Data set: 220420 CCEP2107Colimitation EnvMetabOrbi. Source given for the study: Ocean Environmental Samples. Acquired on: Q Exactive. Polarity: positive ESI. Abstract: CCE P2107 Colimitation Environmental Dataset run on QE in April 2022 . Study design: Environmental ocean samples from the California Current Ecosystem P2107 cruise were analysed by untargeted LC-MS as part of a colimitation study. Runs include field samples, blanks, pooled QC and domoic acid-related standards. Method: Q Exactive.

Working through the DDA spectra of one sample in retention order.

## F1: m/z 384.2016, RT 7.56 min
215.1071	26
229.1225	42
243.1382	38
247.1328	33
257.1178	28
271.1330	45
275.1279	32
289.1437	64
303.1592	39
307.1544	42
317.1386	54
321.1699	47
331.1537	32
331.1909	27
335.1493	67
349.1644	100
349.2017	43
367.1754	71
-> C19H30NO7+; most likely C19H26O7 as [M+NH4]+. No structure assigned. Estimated probability 0.99.
Peak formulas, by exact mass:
243.1382 = C16H19O2+ (C3H11NO5 lost)
247.1328 = C15H19O3+ (C4H11NO4 lost)
257.1178 = C16H17O3+ (C3H13NO4 lost)
271.1330 = C17H19O3+ (C2H11NO4 lost)
275.1279 = C16H19O4+ (C3H11NO3 lost)
289.1437 = C17H21O4+ (C2H9NO3 lost)
303.1592 = C18H23O4+ (CH7NO3 lost)
307.1544 = C17H23O5+ (C2H7NO2 lost)
317.1386 = C18H21O5+ (CH9NO2 lost)
321.1699 = C18H25O5+ (CH5NO2 lost)
331.1537 = C19H23O5+ (2 H2O + NH3 lost)
335.1493 = C18H23O6+ (CH7NO lost)
349.1644 = C19H25O6+ (H2O + NH3 lost)
367.1754 = C19H27O7+ (NH3 lost)

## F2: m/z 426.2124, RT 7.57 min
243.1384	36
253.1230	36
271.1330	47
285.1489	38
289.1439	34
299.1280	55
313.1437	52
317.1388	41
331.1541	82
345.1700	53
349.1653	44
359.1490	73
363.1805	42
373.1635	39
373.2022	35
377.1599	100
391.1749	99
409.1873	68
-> C21H32NO8+; most likely C21H28O8 as [M+NH4]+. No structure assigned. Estimated probability 0.95.
Peak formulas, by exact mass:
243.1384 = C16H19O2+ (C5H13NO6 lost)
285.1489 = C18H21O3+ (C3H11NO5 lost)
289.1439 = C17H21O4+ (C4H11NO4 lost)
299.1280 = C18H19O4+ (C3H13NO4 lost)
313.1437 = C19H21O4+ (C2H11NO4 lost)
317.1388 = C18H21O5+ (C3H11NO3 lost)
331.1541 = C19H23O5+ (C2H9NO3 lost)
345.1700 = C20H25O5+ (CH7NO3 lost)
349.1653 = C19H25O6+ (C2H7NO2 lost)
359.1490 = C20H23O6+ (CH9NO2 lost)
363.1805 = C20H27O6+ (CH5NO2 lost)
377.1599 = C20H25O7+ (CH7NO lost)
391.1749 = C21H27O7+ (H2O + NH3 lost)
409.1873 = C21H29O8+ (NH3 lost)

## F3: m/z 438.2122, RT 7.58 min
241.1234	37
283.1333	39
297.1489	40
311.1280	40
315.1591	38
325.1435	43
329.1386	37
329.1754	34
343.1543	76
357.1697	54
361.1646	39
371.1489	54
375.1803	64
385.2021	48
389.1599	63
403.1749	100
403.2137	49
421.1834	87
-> C22H32NO8+; most likely C22H28O8 as [M+NH4]+. No structure assigned. Likely class: Prenol lipids. Estimated probability 0.95.
Peak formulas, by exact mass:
241.1234 = C16H17O2+ (C6H15NO6 lost)
297.1489 = C19H21O3+ (C3H11NO5 lost)
311.1280 = C19H19O4+ (C3H13NO4 lost)
315.1591 = C19H23O4+ (C3H9NO4 lost)
325.1435 = C20H21O4+ (C2H11NO4 lost)
329.1386 = C19H21O5+ (C3H11NO3 lost)
329.1754 = C20H25O4+ (C2H7NO4 lost)
343.1543 = C20H23O5+ (C2H9NO3 lost)
357.1697 = C21H25O5+ (CH7NO3 lost)
361.1646 = C20H25O6+ (C2H7NO2 lost)
371.1489 = C21H23O6+ (CH9NO2 lost)
375.1803 = C21H27O6+ (CH5NO2 lost)
389.1599 = C21H25O7+ (CH7NO lost)
403.1749 = C22H27O7+ (H2O + NH3 lost)

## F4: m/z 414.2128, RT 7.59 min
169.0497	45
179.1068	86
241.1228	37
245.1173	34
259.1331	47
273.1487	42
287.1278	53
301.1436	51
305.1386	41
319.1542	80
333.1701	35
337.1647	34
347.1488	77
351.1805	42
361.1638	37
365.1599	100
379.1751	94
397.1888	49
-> C20H32NO8+; most likely C20H28O8 as [M+NH4]+. No structure assigned. Estimated probability 0.97.
Peak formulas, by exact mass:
169.0497 = C8H9O4+
179.1068 = C11H15O2+
273.1487 = C17H21O3+ (C3H11NO5 lost)
287.1278 = C17H19O4+ (C3H13NO4 lost)
301.1436 = C18H21O4+ (C2H11NO4 lost)
305.1386 = C17H21O5+ (C3H11NO3 lost)
319.1542 = C18H23O5+ (C2H9NO3 lost)
333.1701 = C19H25O5+ (CH7NO3 lost)
337.1647 = C18H25O6+ (C2H7NO2 lost)
347.1488 = C19H23O6+ (CH9NO2 lost)
351.1805 = C19H27O6+ (CH5NO2 lost)
365.1599 = C19H25O7+ (CH7NO lost)
379.1751 = C20H27O7+ (H2O + NH3 lost)

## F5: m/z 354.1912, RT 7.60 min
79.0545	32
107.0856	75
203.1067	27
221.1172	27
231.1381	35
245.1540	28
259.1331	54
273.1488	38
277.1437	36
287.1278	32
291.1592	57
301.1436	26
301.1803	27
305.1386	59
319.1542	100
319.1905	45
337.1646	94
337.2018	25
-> C18H28NO6+; most likely C18H24O6 as [M+NH4]+. No structure assigned. Estimated probability 1.00.
Peak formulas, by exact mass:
79.0545 = C6H7+
107.0856 = C8H11+
203.1067 = C13H15O2+ (C5H13NO4 lost)
221.1172 = C13H17O3+ (C5H11NO3 lost)
231.1381 = C15H19O2+ (C3H9NO4 lost)
245.1540 = C16H21O2+ (C2H7NO4 lost)
259.1331 = C16H19O3+ (C2H9NO3 lost)
273.1488 = C17H21O3+ (CH7NO3 lost)
277.1437 = C16H21O4+ (C2H7NO2 lost)
287.1278 = C17H19O4+ (CH9NO2 lost)
291.1592 = C17H23O4+ (CH5NO2 lost)
301.1436 = C18H21O4+ (2 H2O + NH3 lost)
305.1386 = C17H21O5+ (CH7NO lost)
319.1542 = C18H23O5+ (H2O + NH3 lost)
337.1646 = C18H25O6+ (NH3 lost)

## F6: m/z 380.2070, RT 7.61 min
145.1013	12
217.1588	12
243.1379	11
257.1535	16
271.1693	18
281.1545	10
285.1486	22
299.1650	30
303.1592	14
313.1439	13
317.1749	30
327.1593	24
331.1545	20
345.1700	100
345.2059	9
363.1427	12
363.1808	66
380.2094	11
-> C20H30NO6+; most likely C20H26O6 as [M+NH4]+. No structure assigned. Estimated probability 0.97.
Peak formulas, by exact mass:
145.1013 = C11H13+
217.1588 = C15H21O+ (C5H9NO5 lost)
243.1379 = C16H19O2+ (C4H11NO4 lost)
257.1535 = C17H21O2+ (C3H9NO4 lost)
271.1693 = C18H23O2+ (C2H7NO4 lost)
281.1545 = C19H21O2+ (CH9NO4 lost)
285.1486 = C18H21O3+ (C2H9NO3 lost)
299.1650 = C19H23O3+ (CH7NO3 lost)
303.1592 = C18H23O4+ (C2H7NO2 lost)
313.1439 = C19H21O4+ (CH9NO2 lost)
317.1749 = C19H25O4+ (CH5NO2 lost)
327.1593 = C20H23O4+ (2 H2O + NH3 lost)
331.1545 = C19H23O5+ (CH7NO lost)
345.1700 = C20H25O5+ (H2O + NH3 lost)
363.1808 = C20H27O6+ (NH3 lost)
380.2094 = C20H30NO6+ precursor

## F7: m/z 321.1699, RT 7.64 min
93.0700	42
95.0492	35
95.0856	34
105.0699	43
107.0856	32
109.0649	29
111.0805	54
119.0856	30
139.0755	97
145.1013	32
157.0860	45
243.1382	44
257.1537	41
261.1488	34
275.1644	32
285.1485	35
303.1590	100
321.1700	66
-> Ion formula C18H25O5+; adduct and structure open. Estimated probability 1.00.
Peak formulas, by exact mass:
93.0700 = C7H9+
95.0492 = C6H7O+
95.0856 = C7H11+
105.0699 = C8H9+
107.0856 = C8H11+
109.0649 = C7H9O+
111.0805 = C7H11O+
119.0856 = C9H11+
139.0755 = C8H11O2+ (C10H14O3 lost)
145.1013 = C11H13+ (C7H12O5 lost)
157.0860 = C8H13O3+ (C10H12O2 lost)
243.1382 = C16H19O2+ (C2H6O3 lost)
257.1537 = C17H21O2+ (CH2O2 + H2O lost)
261.1488 = C16H21O3+ (C2H4O2 lost)
275.1644 = C17H23O3+ (CH2O2 lost)
285.1485 = C18H21O3+ (2 H2O lost)
303.1590 = C18H23O4+ (H2O lost)
321.1700 = C18H25O5+ precursor

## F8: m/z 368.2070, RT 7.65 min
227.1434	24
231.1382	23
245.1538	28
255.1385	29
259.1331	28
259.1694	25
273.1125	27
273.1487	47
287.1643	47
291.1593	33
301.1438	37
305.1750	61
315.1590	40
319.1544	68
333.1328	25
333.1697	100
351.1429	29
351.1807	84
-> C19H30NO6+; most likely C19H26O6 as [M+NH4]+. No structure assigned. Estimated probability 1.00.
Peak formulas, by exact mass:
227.1434 = C16H19O+ (C3H11NO5 lost)
231.1382 = C15H19O2+ (C4H11NO4 lost)
245.1538 = C16H21O2+ (C3H9NO4 lost)
255.1385 = C17H19O2+ (C2H11NO4 lost)
259.1331 = C16H19O3+ (C3H11NO3 lost)
259.1694 = C17H23O2+ (C2H7NO4 lost)
273.1125 = C16H17O4+ (C3H13NO2 lost)
273.1487 = C17H21O3+ (C2H9NO3 lost)
287.1643 = C18H23O3+ (CH7NO3 lost)
291.1593 = C17H23O4+ (C2H7NO2 lost)
301.1438 = C18H21O4+ (CH9NO2 lost)
305.1750 = C18H25O4+ (CH5NO2 lost)
315.1590 = C19H23O4+ (2 H2O + NH3 lost)
319.1544 = C18H23O5+ (CH7NO lost)
333.1697 = C19H25O5+ (H2O + NH3 lost)
351.1807 = C19H27O6+ (NH3 lost)

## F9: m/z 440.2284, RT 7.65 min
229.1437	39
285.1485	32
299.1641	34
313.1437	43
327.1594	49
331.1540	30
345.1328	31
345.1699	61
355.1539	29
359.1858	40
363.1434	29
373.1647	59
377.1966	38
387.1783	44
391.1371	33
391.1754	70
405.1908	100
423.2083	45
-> C22H34NO8+; most likely C22H30O8 as [M+NH4]+. No structure assigned. Estimated probability 0.95.
Peak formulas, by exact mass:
229.1437 = C12H21O4+
299.1641 = C19H23O3+ (C3H11NO5 lost)
313.1437 = C19H21O4+ (C3H13NO4 lost)
327.1594 = C20H23O4+ (C2H11NO4 lost)
331.1540 = C19H23O5+ (C3H11NO3 lost)
345.1328 = C19H21O6+ (C3H13NO2 lost)
345.1699 = C20H25O5+ (C2H9NO3 lost)
355.1539 = C21H23O5+ (CH11NO3 lost)
359.1858 = C21H27O5+ (CH7NO3 lost)
363.1434 = C19H23O7+ (C3H11NO lost)
373.1647 = C21H25O6+ (CH9NO2 lost)
377.1966 = C21H29O6+ (CH5NO2 lost)
391.1754 = C21H27O7+ (CH7NO lost)
405.1908 = C22H29O7+ (H2O + NH3 lost)

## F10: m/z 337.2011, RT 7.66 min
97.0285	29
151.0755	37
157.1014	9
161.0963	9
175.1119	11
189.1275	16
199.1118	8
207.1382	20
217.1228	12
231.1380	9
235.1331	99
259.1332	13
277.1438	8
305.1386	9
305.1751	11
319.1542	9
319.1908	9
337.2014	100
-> Ion formula C19H29O5+; adduct and structure open. Estimated probability 0.99.
Peak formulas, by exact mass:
97.0285 = C5H5O2+
151.0755 = C9H11O2+ (C10H18O3 lost)
157.1014 = C12H13+ (C7H16O5 lost)
161.0963 = C11H13O+ (C8H16O4 lost)
175.1119 = C12H15O+ (C7H14O4 lost)
189.1275 = C13H17O+ (C6H12O4 lost)
207.1382 = C13H19O2+ (C6H10O3 lost)
217.1228 = C14H17O2+ (C5H12O3 lost)
231.1380 = C15H19O2+ (C4H10O3 lost)
235.1331 = C14H19O3+ (C5H10O2 lost)
259.1332 = C16H19O3+ (C3H10O2 lost)
277.1438 = C16H21O4+ (C3H8O lost)
305.1751 = C18H25O4+ (CH4O lost)
319.1908 = C19H27O4+ (H2O lost)
337.2014 = C19H29O5+ precursor

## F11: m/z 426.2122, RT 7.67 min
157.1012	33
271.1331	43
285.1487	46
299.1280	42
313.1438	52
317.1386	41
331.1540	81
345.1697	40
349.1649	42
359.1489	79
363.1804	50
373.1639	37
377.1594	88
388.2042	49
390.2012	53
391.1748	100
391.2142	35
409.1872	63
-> C21H32NO8+; most likely C21H28O8 as [M+NH4]+. No structure assigned. Estimated probability 0.97.
Peak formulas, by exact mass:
157.1012 = C12H13+
285.1487 = C18H21O3+ (C3H11NO5 lost)
299.1280 = C18H19O4+ (C3H13NO4 lost)
313.1438 = C19H21O4+ (C2H11NO4 lost)
317.1386 = C18H21O5+ (C3H11NO3 lost)
331.1540 = C19H23O5+ (C2H9NO3 lost)
345.1697 = C20H25O5+ (CH7NO3 lost)
349.1649 = C19H25O6+ (C2H7NO2 lost)
359.1489 = C20H23O6+ (CH9NO2 lost)
363.1804 = C20H27O6+ (CH5NO2 lost)
373.1639 = C21H25O6+ (2 H2O + NH3 lost)
377.1594 = C20H25O7+ (CH7NO lost)
391.1748 = C21H27O7+ (H2O + NH3 lost)
409.1872 = C21H29O8+ (NH3 lost)

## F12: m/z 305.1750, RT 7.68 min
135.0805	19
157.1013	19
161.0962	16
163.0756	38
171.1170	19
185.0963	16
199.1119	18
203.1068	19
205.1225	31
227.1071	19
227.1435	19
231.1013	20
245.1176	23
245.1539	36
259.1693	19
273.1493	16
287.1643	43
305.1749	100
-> Ion formula C18H25O4+; adduct and structure open. Estimated probability 1.00.
Peak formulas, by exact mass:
135.0805 = C9H11O+ (C9H14O3 lost)
157.1013 = C12H13+ (C6H12O4 lost)
161.0962 = C11H13O+ (C7H12O3 lost)
163.0756 = C10H11O2+ (C8H14O2 lost)
171.1170 = C13H15+ (C5H10O4 lost)
185.0963 = C13H13O+ (C5H12O3 lost)
199.1119 = C14H15O+ (C4H10O3 lost)
203.1068 = C13H15O2+ (C5H10O2 lost)
205.1225 = C13H17O2+ (C5H8O2 lost)
227.1071 = C15H15O2+ (C3H10O2 lost)
227.1435 = C16H19O+ (C2H6O3 lost)
231.1013 = C14H15O3+ (C4H10O lost)
245.1176 = C15H17O3+ (C3H8O lost)
245.1539 = C16H21O2+ (C2H4O2 lost)
259.1693 = C17H23O2+ (CH2O2 lost)
273.1493 = C17H21O3+ (CH4O lost)
287.1643 = C18H23O3+ (H2O lost)
305.1749 = C18H25O4+ precursor

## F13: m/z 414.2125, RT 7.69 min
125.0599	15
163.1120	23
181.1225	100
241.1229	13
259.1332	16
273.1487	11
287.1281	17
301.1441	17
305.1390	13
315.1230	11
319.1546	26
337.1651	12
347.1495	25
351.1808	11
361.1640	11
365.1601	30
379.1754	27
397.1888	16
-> C20H32NO8+; most likely C20H28O8 as [M+NH4]+. No structure assigned. Estimated probability 0.96.
Peak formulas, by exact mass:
125.0599 = C7H9O2+
163.1120 = C11H15O+
181.1225 = C11H17O2+
273.1487 = C17H21O3+ (C3H11NO5 lost)
287.1281 = C17H19O4+ (C3H13NO4 lost)
301.1441 = C18H21O4+ (C2H11NO4 lost)
305.1390 = C17H21O5+ (C3H11NO3 lost)
315.1230 = C18H19O5+ (C2H13NO3 lost)
319.1546 = C18H23O5+ (C2H9NO3 lost)
337.1651 = C18H25O6+ (C2H7NO2 lost)
347.1495 = C19H23O6+ (CH9NO2 lost)
351.1808 = C19H27O6+ (CH5NO2 lost)
361.1640 = C20H25O6+ (2 H2O + NH3 lost)
365.1601 = C19H25O7+ (CH7NO lost)
379.1754 = C20H27O7+ (H2O + NH3 lost)

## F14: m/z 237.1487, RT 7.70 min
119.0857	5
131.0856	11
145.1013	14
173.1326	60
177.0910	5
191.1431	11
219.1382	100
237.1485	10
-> C14H21O3+; most likely C14H20O3 as [M+H]+. No structure assigned. Estimated probability 0.97.
Peak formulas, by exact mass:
119.0857 = C9H11+ (C5H10O3 lost)
131.0856 = C10H11+ (C4H10O3 lost)
145.1013 = C11H13+ (C3H8O3 lost)
173.1326 = C13H17+ (CH2O2 + H2O lost)
177.0910 = C11H13O2+ (C3H8O lost)
191.1431 = C13H19O+ (CH2O2 lost)
219.1382 = C14H19O2+ (H2O lost)
237.1485 = C14H21O3+ precursor

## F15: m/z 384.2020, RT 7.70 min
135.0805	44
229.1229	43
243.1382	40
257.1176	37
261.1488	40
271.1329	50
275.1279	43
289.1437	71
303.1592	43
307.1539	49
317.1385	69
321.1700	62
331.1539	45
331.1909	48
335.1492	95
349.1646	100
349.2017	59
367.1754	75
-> C19H30NO7+; most likely C19H26O7 as [M+NH4]+. No structure assigned. Estimated probability 0.97.
Peak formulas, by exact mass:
135.0805 = C9H11O+
243.1382 = C16H19O2+ (C3H11NO5 lost)
257.1176 = C16H17O3+ (C3H13NO4 lost)
261.1488 = C16H21O3+ (C3H9NO4 lost)
271.1329 = C17H19O3+ (C2H11NO4 lost)
275.1279 = C16H19O4+ (C3H11NO3 lost)
289.1437 = C17H21O4+ (C2H9NO3 lost)
303.1592 = C18H23O4+ (CH7NO3 lost)
307.1539 = C17H23O5+ (C2H7NO2 lost)
317.1385 = C18H21O5+ (CH9NO2 lost)
321.1700 = C18H25O5+ (CH5NO2 lost)
331.1539 = C19H23O5+ (2 H2O + NH3 lost)
335.1492 = C18H23O6+ (CH7NO lost)
349.1646 = C19H25O6+ (H2O + NH3 lost)
367.1754 = C19H27O7+ (NH3 lost)

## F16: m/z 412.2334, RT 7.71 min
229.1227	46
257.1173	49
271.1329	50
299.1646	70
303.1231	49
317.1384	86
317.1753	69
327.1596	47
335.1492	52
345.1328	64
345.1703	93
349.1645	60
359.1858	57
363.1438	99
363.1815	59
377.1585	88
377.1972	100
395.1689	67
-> C21H34NO7+; most likely C21H30O7 as [M+NH4]+. No structure assigned. Estimated probability 0.98.
Peak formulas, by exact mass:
299.1646 = C19H23O3+ (C2H11NO4 lost)
317.1384 = C18H21O5+ (C3H13NO2 lost)
317.1753 = C19H25O4+ (C2H9NO3 lost)
327.1596 = C20H23O4+ (CH11NO3 lost)
335.1492 = C18H23O6+ (C3H11NO lost)
345.1703 = C20H25O5+ (CH9NO2 lost)
349.1645 = C19H25O6+ (C2H9NO lost)
359.1858 = C21H27O5+ (2 H2O + NH3 lost)
363.1815 = C20H27O6+ (CH7NO lost)
377.1972 = C21H29O6+ (H2O + NH3 lost)

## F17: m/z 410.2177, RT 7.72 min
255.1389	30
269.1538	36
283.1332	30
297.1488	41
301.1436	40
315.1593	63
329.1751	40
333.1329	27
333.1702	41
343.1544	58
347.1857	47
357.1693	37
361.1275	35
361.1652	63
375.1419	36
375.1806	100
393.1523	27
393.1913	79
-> C21H32NO7+; most likely C21H28O7 as [M+NH4]+. No structure assigned. Estimated probability 0.97.
Peak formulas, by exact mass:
269.1538 = C18H21O2+ (C3H11NO5 lost)
283.1332 = C18H19O3+ (C3H13NO4 lost)
297.1488 = C19H21O3+ (C2H11NO4 lost)
301.1436 = C18H21O4+ (C3H11NO3 lost)
315.1593 = C19H23O4+ (C2H9NO3 lost)
329.1751 = C20H25O4+ (CH7NO3 lost)
333.1329 = C18H21O6+ (C3H11NO lost)
333.1702 = C19H25O5+ (C2H7NO2 lost)
343.1544 = C20H23O5+ (CH9NO2 lost)
347.1857 = C20H27O5+ (CH5NO2 lost)
357.1693 = C21H25O5+ (2 H2O + NH3 lost)
361.1652 = C20H25O6+ (CH7NO lost)
375.1806 = C21H27O6+ (H2O + NH3 lost)
393.1913 = C21H29O7+ (NH3 lost)

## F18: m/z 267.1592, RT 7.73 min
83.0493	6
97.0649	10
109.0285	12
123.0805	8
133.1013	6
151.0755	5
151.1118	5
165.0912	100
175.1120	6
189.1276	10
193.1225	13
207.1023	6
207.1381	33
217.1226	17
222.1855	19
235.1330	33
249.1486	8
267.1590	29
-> Ion formula C15H23O4+; adduct and structure open. Estimated probability 1.00.
Peak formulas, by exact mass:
83.0493 = C5H7O+ (C10H16O3 lost)
97.0649 = C6H9O+ (C9H14O3 lost)
109.0285 = C6H5O2+ (C9H18O2 lost)
123.0805 = C8H11O+ (C7H12O3 lost)
133.1013 = C10H13+ (C5H10O4 lost)
151.0755 = C9H11O2+ (C6H12O2 lost)
151.1118 = C10H15O+ (C5H8O3 lost)
165.0912 = C10H13O2+ (C5H10O2 lost)
175.1120 = C12H15O+ (C3H8O3 lost)
189.1276 = C13H17O+ (C2H6O3 lost)
193.1225 = C12H17O2+ (C3H6O2 lost)
207.1023 = C12H15O3+ (C3H8O lost)
207.1381 = C13H19O2+ (C2H4O2 lost)
217.1226 = C14H17O2+ (CH6O2 lost)
235.1330 = C14H19O3+ (CH4O lost)
249.1486 = C15H21O3+ (H2O lost)
267.1590 = C15H23O4+ precursor

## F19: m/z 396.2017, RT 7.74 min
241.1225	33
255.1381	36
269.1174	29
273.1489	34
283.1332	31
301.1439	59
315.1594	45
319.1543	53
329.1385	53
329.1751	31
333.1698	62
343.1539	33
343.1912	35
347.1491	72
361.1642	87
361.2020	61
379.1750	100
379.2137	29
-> C20H30NO7+; most likely C20H26O7 as [M+NH4]+. No structure assigned. Estimated probability 0.95.
Peak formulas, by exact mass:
255.1381 = C17H19O2+ (C3H11NO5 lost)
269.1174 = C17H17O3+ (C3H13NO4 lost)
273.1489 = C17H21O3+ (C3H9NO4 lost)
283.1332 = C18H19O3+ (C2H11NO4 lost)
301.1439 = C18H21O4+ (C2H9NO3 lost)
315.1594 = C19H23O4+ (CH7NO3 lost)
319.1543 = C18H23O5+ (C2H7NO2 lost)
329.1385 = C19H21O5+ (CH9NO2 lost)
333.1698 = C19H25O5+ (CH5NO2 lost)
343.1539 = C20H23O5+ (2 H2O + NH3 lost)
347.1491 = C19H23O6+ (CH7NO lost)
361.1642 = C20H25O6+ (H2O + NH3 lost)
379.1750 = C20H27O7+ (NH3 lost)

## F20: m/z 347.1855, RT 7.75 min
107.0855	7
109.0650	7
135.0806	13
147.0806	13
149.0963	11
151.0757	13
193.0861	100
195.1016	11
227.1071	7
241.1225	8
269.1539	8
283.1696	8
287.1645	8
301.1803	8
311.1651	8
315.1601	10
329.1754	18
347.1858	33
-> Ion formula C20H27O5+; adduct and structure open. Estimated probability 1.00.
Peak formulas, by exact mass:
107.0855 = C8H11+
109.0650 = C7H9O+
135.0806 = C9H11O+
147.0806 = C10H11O+
149.0963 = C10H13O+ (C10H14O4 lost)
151.0757 = C9H11O2+ (C11H16O3 lost)
193.0861 = C11H13O3+ (C9H14O2 lost)
195.1016 = C11H15O3+ (C9H12O2 lost)
227.1071 = C15H15O2+ (C5H12O3 lost)
241.1225 = C16H17O2+ (C4H10O3 lost)
269.1539 = C18H21O2+ (C2H6O3 lost)
283.1696 = C19H23O2+ (CH2O2 + H2O lost)
287.1645 = C18H23O3+ (C2H4O2 lost)
301.1803 = C19H25O3+ (CH2O2 lost)
311.1651 = C20H23O3+ (2 H2O lost)
315.1601 = C19H23O4+ (CH4O lost)
329.1754 = C20H25O4+ (H2O lost)
347.1858 = C20H27O5+ precursor

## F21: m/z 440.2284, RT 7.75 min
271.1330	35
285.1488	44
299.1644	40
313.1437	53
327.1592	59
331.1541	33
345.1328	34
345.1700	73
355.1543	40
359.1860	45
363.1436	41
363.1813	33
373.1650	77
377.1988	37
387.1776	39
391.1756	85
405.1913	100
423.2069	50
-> Ion formula C22H34NO8+; adduct and structure open. Estimated probability 1.00.
Peak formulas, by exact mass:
299.1644 = C19H23O3+ (C3H11NO5 lost)
313.1437 = C19H21O4+ (C3H13NO4 lost)
327.1592 = C20H23O4+ (C2H11NO4 lost)
331.1541 = C19H23O5+ (C3H11NO3 lost)
345.1328 = C19H21O6+ (C3H13NO2 lost)
345.1700 = C20H25O5+ (C2H9NO3 lost)
355.1543 = C21H23O5+ (CH11NO3 lost)
359.1860 = C21H27O5+ (CH7NO3 lost)
363.1436 = C19H23O7+ (C3H11NO lost)
363.1813 = C20H27O6+ (C2H7NO2 lost)
373.1650 = C21H25O6+ (CH9NO2 lost)
391.1756 = C21H27O7+ (CH7NO lost)
405.1913 = C22H29O7+ (H2O + NH3 lost)

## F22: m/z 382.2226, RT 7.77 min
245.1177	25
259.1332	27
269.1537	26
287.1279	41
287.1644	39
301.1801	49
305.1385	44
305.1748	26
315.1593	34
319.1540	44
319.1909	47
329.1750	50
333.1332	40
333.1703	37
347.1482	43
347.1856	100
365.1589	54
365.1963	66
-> C20H32NO6+; most likely C20H28O6 as [M+NH4]+. No structure assigned. Estimated probability 0.98.
Peak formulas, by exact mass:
269.1537 = C18H21O2+ (C2H11NO4 lost)
287.1279 = C17H19O4+ (C3H13NO2 lost)
287.1644 = C18H23O3+ (C2H9NO3 lost)
301.1801 = C19H25O3+ (CH7NO3 lost)
305.1385 = C17H21O5+ (C3H11NO lost)
305.1748 = C18H25O4+ (C2H7NO2 lost)
315.1593 = C19H23O4+ (CH9NO2 lost)
319.1540 = C18H23O5+ (C2H9NO lost)
319.1909 = C19H27O4+ (CH5NO2 lost)
329.1750 = C20H25O4+ (2 H2O + NH3 lost)
333.1703 = C19H25O5+ (CH7NO lost)
347.1856 = C20H27O5+ (H2O + NH3 lost)
365.1963 = C20H29O6+ (NH3 lost)

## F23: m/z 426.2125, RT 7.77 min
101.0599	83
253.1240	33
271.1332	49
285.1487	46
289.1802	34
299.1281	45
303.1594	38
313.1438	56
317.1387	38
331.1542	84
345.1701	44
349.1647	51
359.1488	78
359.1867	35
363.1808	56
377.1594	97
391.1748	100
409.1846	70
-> C21H32NO8+; most likely C21H28O8 as [M+NH4]+. No structure assigned. Estimated probability 0.94.
Peak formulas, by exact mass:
101.0599 = C5H9O2+
285.1487 = C18H21O3+ (C3H11NO5 lost)
289.1802 = C18H25O3+ (C3H7NO5 lost)
299.1281 = C18H19O4+ (C3H13NO4 lost)
303.1594 = C18H23O4+ (C3H9NO4 lost)
313.1438 = C19H21O4+ (C2H11NO4 lost)
317.1387 = C18H21O5+ (C3H11NO3 lost)
331.1542 = C19H23O5+ (C2H9NO3 lost)
345.1701 = C20H25O5+ (CH7NO3 lost)
349.1647 = C19H25O6+ (C2H7NO2 lost)
359.1488 = C20H23O6+ (CH9NO2 lost)
363.1808 = C20H27O6+ (CH5NO2 lost)
377.1594 = C20H25O7+ (CH7NO lost)
391.1748 = C21H27O7+ (H2O + NH3 lost)

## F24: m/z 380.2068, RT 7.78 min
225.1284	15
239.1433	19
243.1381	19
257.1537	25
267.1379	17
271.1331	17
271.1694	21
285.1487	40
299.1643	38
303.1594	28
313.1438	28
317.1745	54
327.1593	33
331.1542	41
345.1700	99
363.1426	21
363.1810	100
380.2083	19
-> C20H30NO6+; most likely C20H26O6 as [M+NH4]+. No structure assigned. Estimated probability 0.99.
Peak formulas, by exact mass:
239.1433 = C17H19O+ (C3H11NO5 lost)
243.1381 = C16H19O2+ (C4H11NO4 lost)
257.1537 = C17H21O2+ (C3H9NO4 lost)
267.1379 = C18H19O2+ (C2H11NO4 lost)
271.1331 = C17H19O3+ (C3H11NO3 lost)
271.1694 = C18H23O2+ (C2H7NO4 lost)
285.1487 = C18H21O3+ (C2H9NO3 lost)
299.1643 = C19H23O3+ (CH7NO3 lost)
303.1594 = C18H23O4+ (C2H7NO2 lost)
313.1438 = C19H21O4+ (CH9NO2 lost)
317.1745 = C19H25O4+ (CH5NO2 lost)
327.1593 = C20H23O4+ (2 H2O + NH3 lost)
331.1542 = C19H23O5+ (CH7NO lost)
345.1700 = C20H25O5+ (H2O + NH3 lost)
363.1810 = C20H27O6+ (NH3 lost)
380.2083 = C20H30NO6+ precursor

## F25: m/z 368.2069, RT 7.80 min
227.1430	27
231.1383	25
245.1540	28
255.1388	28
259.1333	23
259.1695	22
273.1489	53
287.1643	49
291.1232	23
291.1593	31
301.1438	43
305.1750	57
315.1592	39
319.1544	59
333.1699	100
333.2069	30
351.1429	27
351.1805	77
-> C19H30NO6+; most likely C19H26O6 as [M+NH4]+. No structure assigned. Estimated probability 1.00.
Peak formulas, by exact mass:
227.1430 = C16H19O+ (C3H11NO5 lost)
231.1383 = C15H19O2+ (C4H11NO4 lost)
245.1540 = C16H21O2+ (C3H9NO4 lost)
255.1388 = C17H19O2+ (C2H11NO4 lost)
259.1333 = C16H19O3+ (C3H11NO3 lost)
259.1695 = C17H23O2+ (C2H7NO4 lost)
273.1489 = C17H21O3+ (C2H9NO3 lost)
287.1643 = C18H23O3+ (CH7NO3 lost)
291.1232 = C16H19O5+ (C3H11NO lost)
291.1593 = C17H23O4+ (C2H7NO2 lost)
301.1438 = C18H21O4+ (CH9NO2 lost)
305.1750 = C18H25O4+ (CH5NO2 lost)
315.1592 = C19H23O4+ (2 H2O + NH3 lost)
319.1544 = C18H23O5+ (CH7NO lost)
333.1699 = C19H25O5+ (H2O + NH3 lost)
351.1805 = C19H27O6+ (NH3 lost)

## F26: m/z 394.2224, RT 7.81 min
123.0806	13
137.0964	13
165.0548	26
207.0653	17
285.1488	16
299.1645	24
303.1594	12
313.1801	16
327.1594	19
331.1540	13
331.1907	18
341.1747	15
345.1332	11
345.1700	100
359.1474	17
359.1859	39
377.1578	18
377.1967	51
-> C21H32NO6+; most likely C21H28O6 as [M+NH4]+. No structure assigned. Estimated probability 1.00.
Peak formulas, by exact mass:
123.0806 = C8H11O+
137.0964 = C9H13O+
165.0548 = C9H9O3+
207.0653 = C11H11O4+ (C10H21NO2 lost)
285.1488 = C18H21O3+ (C3H11NO3 lost)
299.1645 = C19H23O3+ (C2H9NO3 lost)
303.1594 = C18H23O4+ (C3H9NO2 lost)
313.1801 = C20H25O3+ (CH7NO3 lost)
327.1594 = C20H23O4+ (CH9NO2 lost)
331.1540 = C19H23O5+ (C2H9NO lost)
331.1907 = C20H27O4+ (CH5NO2 lost)
341.1747 = C21H25O4+ (2 H2O + NH3 lost)
345.1700 = C20H25O5+ (CH7NO lost)
359.1859 = C21H27O5+ (H2O + NH3 lost)
377.1967 = C21H29O6+ (NH3 lost)

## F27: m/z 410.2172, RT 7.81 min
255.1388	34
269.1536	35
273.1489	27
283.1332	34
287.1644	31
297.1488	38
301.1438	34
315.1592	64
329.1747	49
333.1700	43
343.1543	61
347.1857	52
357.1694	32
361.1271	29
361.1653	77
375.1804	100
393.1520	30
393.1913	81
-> C21H32NO7+; most likely C21H28O7 as [M+NH4]+. No structure assigned. Estimated probability 0.95.
Peak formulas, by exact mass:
269.1536 = C18H21O2+ (C3H11NO5 lost)
273.1489 = C17H21O3+ (C4H11NO4 lost)
283.1332 = C18H19O3+ (C3H13NO4 lost)
287.1644 = C18H23O3+ (C3H9NO4 lost)
297.1488 = C19H21O3+ (C2H11NO4 lost)
301.1438 = C18H21O4+ (C3H11NO3 lost)
315.1592 = C19H23O4+ (C2H9NO3 lost)
329.1747 = C20H25O4+ (CH7NO3 lost)
333.1700 = C19H25O5+ (C2H7NO2 lost)
343.1543 = C20H23O5+ (CH9NO2 lost)
347.1857 = C20H27O5+ (CH5NO2 lost)
357.1694 = C21H25O5+ (2 H2O + NH3 lost)
361.1653 = C20H25O6+ (CH7NO lost)
375.1804 = C21H27O6+ (H2O + NH3 lost)
393.1913 = C21H29O7+ (NH3 lost)

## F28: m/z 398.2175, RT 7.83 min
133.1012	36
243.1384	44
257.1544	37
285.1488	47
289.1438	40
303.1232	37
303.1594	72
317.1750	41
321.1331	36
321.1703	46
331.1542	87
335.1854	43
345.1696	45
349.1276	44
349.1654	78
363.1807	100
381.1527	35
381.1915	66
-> C20H32NO7+; most likely C20H28O7 as [M+NH4]+. No structure assigned. Estimated probability 0.98.
Peak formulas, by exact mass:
133.1012 = C10H13+
257.1544 = C17H21O2+ (C3H11NO5 lost)
285.1488 = C18H21O3+ (C2H11NO4 lost)
289.1438 = C17H21O4+ (C3H11NO3 lost)
303.1232 = C17H19O5+ (C3H13NO2 lost)
303.1594 = C18H23O4+ (C2H9NO3 lost)
317.1750 = C19H25O4+ (CH7NO3 lost)
321.1331 = C17H21O6+ (C3H11NO lost)
321.1703 = C18H25O5+ (C2H7NO2 lost)
331.1542 = C19H23O5+ (CH9NO2 lost)
335.1854 = C19H27O5+ (CH5NO2 lost)
345.1696 = C20H25O5+ (2 H2O + NH3 lost)
349.1654 = C19H25O6+ (CH7NO lost)
363.1807 = C20H27O6+ (H2O + NH3 lost)
381.1915 = C20H29O7+ (NH3 lost)

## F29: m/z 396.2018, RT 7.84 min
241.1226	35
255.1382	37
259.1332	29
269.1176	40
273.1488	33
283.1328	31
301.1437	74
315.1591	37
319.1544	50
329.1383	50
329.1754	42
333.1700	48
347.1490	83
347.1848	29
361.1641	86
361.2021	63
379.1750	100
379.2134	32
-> C20H30NO7+; most likely C20H26O7 as [M+NH4]+. No structure assigned. Estimated probability 0.96.
Peak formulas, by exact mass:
255.1382 = C17H19O2+ (C3H11NO5 lost)
259.1332 = C16H19O3+ (C4H11NO4 lost)
269.1176 = C17H17O3+ (C3H13NO4 lost)
273.1488 = C17H21O3+ (C3H9NO4 lost)
283.1328 = C18H19O3+ (C2H11NO4 lost)
301.1437 = C18H21O4+ (C2H9NO3 lost)
315.1591 = C19H23O4+ (CH7NO3 lost)
319.1544 = C18H23O5+ (C2H7NO2 lost)
329.1383 = C19H21O5+ (CH9NO2 lost)
333.1700 = C19H25O5+ (CH5NO2 lost)
347.1490 = C19H23O6+ (CH7NO lost)
361.1641 = C20H25O6+ (H2O + NH3 lost)
379.1750 = C20H27O7+ (NH3 lost)
